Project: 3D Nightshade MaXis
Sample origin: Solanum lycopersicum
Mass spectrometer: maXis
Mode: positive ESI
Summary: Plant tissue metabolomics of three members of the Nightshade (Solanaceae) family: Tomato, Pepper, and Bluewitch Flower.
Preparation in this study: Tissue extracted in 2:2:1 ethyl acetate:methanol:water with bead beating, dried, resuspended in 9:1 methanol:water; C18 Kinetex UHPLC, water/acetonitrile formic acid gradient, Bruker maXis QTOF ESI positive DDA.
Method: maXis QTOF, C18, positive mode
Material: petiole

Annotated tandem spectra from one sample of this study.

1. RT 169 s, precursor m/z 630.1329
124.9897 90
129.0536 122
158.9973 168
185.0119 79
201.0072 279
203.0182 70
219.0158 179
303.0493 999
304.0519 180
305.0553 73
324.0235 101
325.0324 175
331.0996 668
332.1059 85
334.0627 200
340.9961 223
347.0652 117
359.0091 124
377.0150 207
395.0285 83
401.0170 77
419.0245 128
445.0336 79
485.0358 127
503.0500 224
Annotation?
No confident match or formula.

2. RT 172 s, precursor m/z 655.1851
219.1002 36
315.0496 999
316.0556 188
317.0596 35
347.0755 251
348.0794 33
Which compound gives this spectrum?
Composition C29H35O17+; not identified further. Likely class: Flavonoids. Estimated probability 1.00.
Peak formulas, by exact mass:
- 347.0755: C17H15O8+
- 315.0496: C16H11O7+

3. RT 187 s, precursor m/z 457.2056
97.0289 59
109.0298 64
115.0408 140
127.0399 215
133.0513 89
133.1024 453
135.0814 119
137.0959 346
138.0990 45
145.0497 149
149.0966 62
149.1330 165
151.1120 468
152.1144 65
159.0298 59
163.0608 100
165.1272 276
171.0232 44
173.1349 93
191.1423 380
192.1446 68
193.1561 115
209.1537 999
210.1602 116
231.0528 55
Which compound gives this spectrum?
Composition C22H33O10+; not identified further. Likely class: Fatty Acyls. Estimated probability 1.00.
Peak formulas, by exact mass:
- 209.1537: C13H21O2+
- 191.1423: C13H19O+
- 165.1272: C11H17O+
- 163.0608: C6H11O5+
- 159.0298: C6H7O5+
- 151.1120: C10H15O+
- 149.1330: C11H17+
- 149.0966: C10H13O+
- 145.0497: C6H9O4+
- 137.0959: C9H13O+
- 135.0814: C9H11O+
- 133.1024: C10H13+
- 133.0513: C5H9O4+
- 127.0399: C6H7O3+
- 109.0298: C6H5O2+
- 97.0289: C5H5O2+

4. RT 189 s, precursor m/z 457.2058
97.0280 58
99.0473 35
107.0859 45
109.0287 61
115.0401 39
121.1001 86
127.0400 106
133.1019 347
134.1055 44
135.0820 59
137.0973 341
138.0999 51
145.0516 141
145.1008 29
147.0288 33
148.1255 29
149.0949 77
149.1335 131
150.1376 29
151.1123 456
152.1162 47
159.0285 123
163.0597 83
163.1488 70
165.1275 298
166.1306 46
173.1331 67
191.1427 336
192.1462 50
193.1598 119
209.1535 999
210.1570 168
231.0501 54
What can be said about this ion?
Composition C22H33O10+; not identified further. Likely class: Fatty Acyls. Estimated probability 0.99.
Peak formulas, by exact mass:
- 231.0501: C9H11O7+
- 209.1535: C13H21O2+
- 193.1598: C13H21O+
- 191.1427: C13H19O+
- 173.1331: C13H17+
- 165.1275: C11H17O+
- 163.1488: C12H19+
- 163.0597: C6H11O5+
- 159.0285: C6H7O5+
- 151.1123: C10H15O+
- 149.1335: C11H17+
- 137.0973: C9H13O+
- 135.0820: C9H11O+
- 133.1019: C10H13+
- 127.0400: C6H7O3+
- 109.0287: C6H5O2+
- 107.0859: C8H11+
- 97.0280: C5H5O2+

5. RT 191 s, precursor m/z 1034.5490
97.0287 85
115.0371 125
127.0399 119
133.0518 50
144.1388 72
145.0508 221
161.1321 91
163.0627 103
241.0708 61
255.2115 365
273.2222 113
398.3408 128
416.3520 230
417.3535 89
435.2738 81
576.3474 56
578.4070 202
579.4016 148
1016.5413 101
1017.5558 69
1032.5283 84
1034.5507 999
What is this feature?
C50H83NO21, [M+H]+: Tomatine or an isomer (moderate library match). CC1CCC2(NC1)OC1CC3C4CCC5CC(OC6OC(CO)C(OC7OC(CO)C(O)C(OC8OCC(O)C(O)C8O)C7OC7OC(CO)C(O)C(O)C7O)C(O)C6O)CCC5(C)C4CCC3(C)C1C2C.
Peak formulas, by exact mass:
- 1034.5507: C50H84NO21+ precursor
- 578.4070: C33H56NO7+
- 435.2738: C25H39O6+
- 416.3520: C27H46NO2+
- 273.2222: C19H29O+
- 255.2115: C19H27+
- 241.0708: C11H13O6+
- 161.1321: C12H17+
- 145.0508: C6H9O4+
- 144.1388: C8H18NO+
- 127.0399: C6H7O3+
- 97.0287: C5H5O2+

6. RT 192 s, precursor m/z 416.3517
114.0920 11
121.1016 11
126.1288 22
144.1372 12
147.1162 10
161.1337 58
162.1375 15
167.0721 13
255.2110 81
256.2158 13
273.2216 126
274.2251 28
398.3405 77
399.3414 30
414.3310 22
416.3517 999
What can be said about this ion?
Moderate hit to Tomatidine, CC1CCC2(NC1)OC1CC3C4CCC5CC(O)CCC5(C)C4CCC3(C)C1C2C; C27H45NO2 as [M+H]+. The formula is firmer than the structure. Possibly an in-source product of 5.
Peak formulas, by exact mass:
- 416.3517: C27H46NO2+ precursor
- 398.3405: C27H44NO+ loss of H2O
- 273.2216: C19H29O+
- 255.2110: C19H27+
- 161.1337: C12H17+

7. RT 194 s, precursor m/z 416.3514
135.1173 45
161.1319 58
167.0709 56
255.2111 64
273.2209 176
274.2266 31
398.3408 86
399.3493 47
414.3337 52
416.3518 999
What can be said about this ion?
C27H45NO2, [M+H]+: Tomatidine or an isomer (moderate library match). CC1CCC2(NC1)OC1CC3C4CCC5CC(O)CCC5(C)C4CCC3(C)C1C2C Possibly an in-source product of 5.
Peak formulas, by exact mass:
- 416.3518: C27H46NO2+ precursor
- 398.3408: C27H44NO+ loss of H2O
- 273.2209: C19H29O+
- 255.2111: C19H27+
- 161.1319: C12H17+

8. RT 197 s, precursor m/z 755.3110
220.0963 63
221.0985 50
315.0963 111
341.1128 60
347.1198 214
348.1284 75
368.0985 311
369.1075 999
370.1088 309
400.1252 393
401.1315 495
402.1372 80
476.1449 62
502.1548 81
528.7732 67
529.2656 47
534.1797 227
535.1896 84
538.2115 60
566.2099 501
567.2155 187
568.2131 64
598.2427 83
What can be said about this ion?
No annotation.

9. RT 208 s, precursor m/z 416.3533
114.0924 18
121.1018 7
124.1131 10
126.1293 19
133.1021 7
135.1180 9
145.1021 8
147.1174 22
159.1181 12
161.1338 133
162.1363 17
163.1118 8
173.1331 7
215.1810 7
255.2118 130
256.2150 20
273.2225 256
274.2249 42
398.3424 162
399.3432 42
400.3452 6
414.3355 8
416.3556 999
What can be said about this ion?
Tomatidine, C27H45NO2, [M+H]+, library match (level 2). SMILES CC1CCC2(NC1)OC1CC3C4CCC5CC(O)CCC5(C)C4CCC3(C)C1C2C.
Peak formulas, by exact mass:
- 416.3556: C27H46NO2+ precursor
- 398.3424: C27H44NO+ loss of H2O
- 273.2225: C19H29O+
- 255.2118: C19H27+
- 161.1338: C12H17+
- 159.1181: C12H15+
- 147.1174: C11H15+
- 145.1021: C11H13+
- 135.1180: C10H15+
- 126.1293: C8H16N+
- 124.1131: C8H14N+
- 114.0924: C6H12NO+

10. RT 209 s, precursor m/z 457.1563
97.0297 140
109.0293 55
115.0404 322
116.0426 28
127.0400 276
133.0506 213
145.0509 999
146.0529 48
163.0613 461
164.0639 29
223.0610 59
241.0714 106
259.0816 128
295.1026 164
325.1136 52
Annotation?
Composition C17H29O14+; not identified further. Likely class: Organooxygen compounds. Estimated probability 0.97.
Peak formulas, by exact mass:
- 325.1136: C12H21O10+
- 295.1026: C11H19O9+
- 259.0816: C11H15O7+
- 241.0714: C11H13O6+
- 223.0610: C11H11O5+
- 163.0613: C6H11O5+
- 145.0509: C6H9O4+
- 133.0506: C5H9O4+
- 127.0400: C6H7O3+
- 115.0404: C5H7O3+
- 109.0293: C6H5O2+
- 97.0297: C5H5O2+

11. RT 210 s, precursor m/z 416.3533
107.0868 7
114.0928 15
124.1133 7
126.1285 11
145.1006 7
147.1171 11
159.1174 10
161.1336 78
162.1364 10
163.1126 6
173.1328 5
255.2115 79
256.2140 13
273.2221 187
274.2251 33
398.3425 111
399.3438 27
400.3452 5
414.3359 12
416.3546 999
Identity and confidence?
Neutral formula C27H45NO2 ([M+H]+); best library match Tomatidine, SMILES CC1CCC2(NC1)OC1CC3C4CCC5CC(O)CCC5(C)C4CCC3(C)C1C2C.
Peak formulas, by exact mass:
- 416.3546: C27H46NO2+ precursor
- 398.3425: C27H44NO+ loss of H2O
- 273.2221: C19H29O+
- 255.2115: C19H27+
- 161.1336: C12H17+
- 159.1174: C12H15+
- 147.1171: C11H15+
- 145.1006: C11H13+
- 126.1285: C8H16N+
- 124.1133: C8H14N+
- 114.0928: C6H12NO+
- 107.0868: C8H11+

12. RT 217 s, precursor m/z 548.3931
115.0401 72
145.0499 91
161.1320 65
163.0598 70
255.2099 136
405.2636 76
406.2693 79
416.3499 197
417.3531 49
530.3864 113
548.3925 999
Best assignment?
Best ion formula, uncertain: C32H54NO6+. Likely class: Steroids and steroid derivatives. Estimated probability 0.81.
Peak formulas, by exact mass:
- 548.3925: C32H54NO6+ precursor
- 530.3864: C32H52NO5+ loss of H2O
- 405.2636: C24H37O5+
- 255.2099: C19H27+
- 163.0598: C6H11O5+
- 161.1320: C12H17+
- 145.0499: C6H9O4+
- 115.0401: C5H7O3+

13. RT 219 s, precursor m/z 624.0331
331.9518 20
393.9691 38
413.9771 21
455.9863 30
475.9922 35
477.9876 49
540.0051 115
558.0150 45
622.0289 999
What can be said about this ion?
Unknown.

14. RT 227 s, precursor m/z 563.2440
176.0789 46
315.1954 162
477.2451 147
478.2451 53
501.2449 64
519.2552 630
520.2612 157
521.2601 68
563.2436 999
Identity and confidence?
Ion C27H40NaO11+, likely [M+Na]+ of C27H40O11; structure open. Estimated probability 0.95.
Peak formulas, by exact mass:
- 563.2436: C27H40NaO11+ precursor
- 519.2552: C26H40NaO9+ loss of CO2
- 501.2449: C26H38NaO8+ loss of CH2O3
- 477.2451: C24H38NaO8+ loss of C3H2O3

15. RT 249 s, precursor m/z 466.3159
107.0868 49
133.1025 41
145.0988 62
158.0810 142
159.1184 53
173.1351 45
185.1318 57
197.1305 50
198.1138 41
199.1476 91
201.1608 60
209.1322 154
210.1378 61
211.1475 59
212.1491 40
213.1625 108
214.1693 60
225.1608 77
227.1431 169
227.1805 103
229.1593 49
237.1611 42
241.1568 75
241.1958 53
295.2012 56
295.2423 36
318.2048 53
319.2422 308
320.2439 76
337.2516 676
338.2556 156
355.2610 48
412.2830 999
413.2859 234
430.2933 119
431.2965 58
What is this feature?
[M+H]+ of C26H43NO6. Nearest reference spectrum glycocholic acid, CC(CCC(=O)NCC(=O)O)C1CCC2C3C(O)CC4CC(O)CCC4(C)C3CC(O)C12C; the fit is partial, so an isomer is as likely. Could also be glycohyocholic acid (CC(CCC(=O)NCC(=O)O)C1CCC2C3C(O)C(O)C4CC(O)CCC4(C)C3CCC12C). Compound class: Lipids and lipid-like molecules > Steroids and steroid derivatives.
Peak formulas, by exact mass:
- 430.2933: C26H40NO4+ loss of 2 H2O
- 337.2516: C24H33O+
- 319.2422: C24H31+
- 241.1958: C18H25+
- 229.1593: C16H21O+
- 227.1805: C17H23+
- 227.1431: C16H19O+
- 211.1475: C16H19+
- 209.1322: C16H17+
- 199.1476: C15H19+
- 198.1138: C10H16NO3+
- 185.1318: C14H17+
- 159.1184: C12H15+
- 158.0810: C7H12NO3+

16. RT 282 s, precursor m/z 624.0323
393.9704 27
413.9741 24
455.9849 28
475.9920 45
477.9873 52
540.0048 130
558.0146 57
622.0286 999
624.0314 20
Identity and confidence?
Not annotated.

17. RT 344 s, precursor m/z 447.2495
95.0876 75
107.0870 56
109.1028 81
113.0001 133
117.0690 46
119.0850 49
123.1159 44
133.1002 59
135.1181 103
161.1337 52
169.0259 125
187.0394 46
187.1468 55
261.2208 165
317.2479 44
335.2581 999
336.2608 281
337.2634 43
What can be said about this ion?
Ion C22H40O7P+, likely [M+H]+ of C22H39O7P; structure open. Estimated probability 0.97.
Peak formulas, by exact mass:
- 335.2581: C21H35O3+
- 317.2479: C21H33O2+
- 261.2208: C18H29O+
- 187.0394: C11H7O3+
- 169.0259: C4H10O5P+
- 161.1337: C12H17+
- 135.1181: C10H15+
- 119.0850: C9H11+
- 117.0690: C9H9+
- 113.0001: CH6O4P+
- 109.1028: C8H13+
- 107.0870: C8H11+
Structure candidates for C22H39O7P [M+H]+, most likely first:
- 0.20 CCC=CCC=CCC=CCCCCCCCC(=O)OCC(O)COP(=O)(O)OC (in silico)
- 0.03 CCC=CCC=CCC=CCCCCCCCC(=O)OC(CO)COP(=O)(O)OC (in silico)
- 0.77 not listed

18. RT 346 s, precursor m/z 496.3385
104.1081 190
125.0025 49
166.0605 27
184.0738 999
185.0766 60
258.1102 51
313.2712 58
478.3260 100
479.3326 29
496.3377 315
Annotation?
lysophosphatidylcholine; LPC 16:0; C24H50NO7P; [M+H]+.
Peak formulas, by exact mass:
- 496.3377: C24H51NO7P+ precursor
- 258.1102: C8H21NO6P+
- 184.0738: C5H15NO4P+
- 104.1081: C5H14NO+
